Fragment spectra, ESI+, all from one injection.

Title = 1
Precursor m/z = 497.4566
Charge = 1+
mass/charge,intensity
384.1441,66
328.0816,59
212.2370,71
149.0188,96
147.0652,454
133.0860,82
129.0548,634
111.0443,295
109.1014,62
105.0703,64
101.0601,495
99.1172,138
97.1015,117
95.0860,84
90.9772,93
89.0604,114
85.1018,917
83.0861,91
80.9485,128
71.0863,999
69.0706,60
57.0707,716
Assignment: C31H61O4+ fits the precursor and fragments; [M+H]+ of C31H60O4. Structure not assigned. Eluted at 8.9 min.
Peaks:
m/z 147.0652 C6H11O4+
m/z 129.0548 C6H9O3+
m/z 111.0443 C6H7O2+
m/z 109.1014 C8H13+
m/z 105.0703 C8H9+
m/z 101.0601 C5H9O2+
m/z 99.1172 C7H15+
m/z 97.1015 C7H13+
m/z 95.0860 C7H11+
m/z 85.1018 C6H13+
m/z 83.0861 C6H11+
m/z 71.0863 C5H11+
m/z 69.0706 C5H9+
m/z 57.0707 C4H9+

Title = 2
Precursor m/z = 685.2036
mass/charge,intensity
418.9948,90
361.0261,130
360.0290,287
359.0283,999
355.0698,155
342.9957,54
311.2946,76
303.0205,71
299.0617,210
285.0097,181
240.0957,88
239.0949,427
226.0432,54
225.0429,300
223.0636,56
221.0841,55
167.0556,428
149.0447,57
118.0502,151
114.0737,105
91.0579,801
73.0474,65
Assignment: No annotation. Eluted at 8.9 min.

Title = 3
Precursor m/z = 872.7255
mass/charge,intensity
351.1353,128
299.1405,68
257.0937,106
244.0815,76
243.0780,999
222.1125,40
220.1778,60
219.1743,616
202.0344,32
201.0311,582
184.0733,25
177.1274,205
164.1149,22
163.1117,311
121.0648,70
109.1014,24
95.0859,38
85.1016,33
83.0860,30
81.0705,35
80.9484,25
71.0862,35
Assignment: Unassigned. Eluted at 8.9 min.

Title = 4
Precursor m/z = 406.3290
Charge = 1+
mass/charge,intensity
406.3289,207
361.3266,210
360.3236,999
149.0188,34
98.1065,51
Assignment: Composition C23H45NNaO3+; not identified further. Another ion of the same compound would help confirm this. Eluted at 9.0 min.
Peaks:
m/z 406.3289 C23H45NNaO3+ (precursor)
m/z 360.3236 C22H43NNaO+ loss of CH2O2

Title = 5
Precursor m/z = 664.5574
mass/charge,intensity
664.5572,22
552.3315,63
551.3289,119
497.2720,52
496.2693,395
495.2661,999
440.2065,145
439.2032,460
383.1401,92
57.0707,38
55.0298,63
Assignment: No confident match or formula. Eluted at 9.0 min.

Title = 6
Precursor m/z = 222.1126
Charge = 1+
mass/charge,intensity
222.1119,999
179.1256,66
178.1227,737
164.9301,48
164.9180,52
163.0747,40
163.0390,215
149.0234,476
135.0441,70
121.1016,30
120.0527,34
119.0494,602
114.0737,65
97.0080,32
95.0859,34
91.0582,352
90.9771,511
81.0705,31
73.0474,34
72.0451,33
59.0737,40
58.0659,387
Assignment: Composition C12H16NO3+; not identified further. Eluted at 9.0 min.
Ranked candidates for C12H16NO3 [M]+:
9% C[N+](C)(C)CC(=O)c1ccc(C(=O)O)cc1 (in silico)
7% C[N+](C)(C)C(C(=O)O)C(=O)c1ccccc1 (in silico)
84% none of these
Peaks:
m/z 222.1119 C12H16NO3+ (precursor)
m/z 178.1227 C11H16NO+ loss of CO2
m/z 163.0390 C9H7O3+ loss of C3H9N
m/z 149.0234 C8H5O3+ loss of C4H11N
m/z 135.0441 C8H7O2+ loss of C4H9NO
m/z 121.1016 C9H13+ loss of C3H3NO3
m/z 119.0494 C8H7O+ loss of C4H9NO2
m/z 95.0859 C7H11+ loss of C5H5NO3
m/z 81.0705 C6H9+ loss of C6H7NO3
m/z 72.0451 C3H6NO+ loss of C9H10O2
m/z 58.0659 C3H8N+ loss of C9H8O3

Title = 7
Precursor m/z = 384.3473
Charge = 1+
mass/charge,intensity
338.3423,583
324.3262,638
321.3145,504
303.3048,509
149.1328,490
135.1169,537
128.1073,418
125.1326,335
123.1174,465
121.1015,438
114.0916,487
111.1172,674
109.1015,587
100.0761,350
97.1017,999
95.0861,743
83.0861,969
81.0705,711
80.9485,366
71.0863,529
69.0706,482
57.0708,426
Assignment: Composition C23H46NO3+; not identified further. Eluted at 9.0 min.
Peaks:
m/z 338.3423 C22H44NO+ loss of CH2O2
m/z 324.3262 C21H42NO+ loss of C2H4O2
m/z 303.3048 C22H39+ loss of CH7NO3
m/z 149.1328 C11H17+
m/z 135.1169 C10H15+
m/z 128.1073 C7H14NO+
m/z 125.1326 C9H17+
m/z 121.1015 C9H13+
m/z 114.0916 C6H12NO+
m/z 111.1172 C8H15+
m/z 109.1015 C8H13+
m/z 100.0761 C5H10NO+
m/z 97.1017 C7H13+
m/z 95.0861 C7H11+
m/z 83.0861 C6H11+
m/z 81.0705 C6H9+
m/z 71.0863 C5H11+
m/z 69.0706 C5H9+
m/z 57.0708 C4H9+

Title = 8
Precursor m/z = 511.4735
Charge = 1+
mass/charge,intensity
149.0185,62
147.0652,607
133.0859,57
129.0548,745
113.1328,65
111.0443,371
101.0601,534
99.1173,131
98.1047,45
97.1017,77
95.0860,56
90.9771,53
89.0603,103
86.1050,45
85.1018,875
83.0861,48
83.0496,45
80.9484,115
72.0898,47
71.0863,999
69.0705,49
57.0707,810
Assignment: Composition C32H63O4+; not identified further. Eluted at 9.1 min.
Peaks:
m/z 147.0652 C6H11O4+
m/z 129.0548 C6H9O3+
m/z 113.1328 C8H17+
m/z 111.0443 C6H7O2+
m/z 101.0601 C5H9O2+
m/z 99.1173 C7H15+
m/z 97.1017 C7H13+
m/z 95.0860 C7H11+
m/z 85.1018 C6H13+
m/z 83.0861 C6H11+
m/z 83.0496 C5H7O+
m/z 71.0863 C5H11+
m/z 69.0705 C5H9+
m/z 57.0707 C4H9+

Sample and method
MS platform: Q Exactive Plus
This injection: run type: pooled QC
Study: Integrated non-targeted lipidomics and metabolomics analyses for fluctuations of neonicotinoids imidacloprid and acetamiprid on Neuro-2a cells
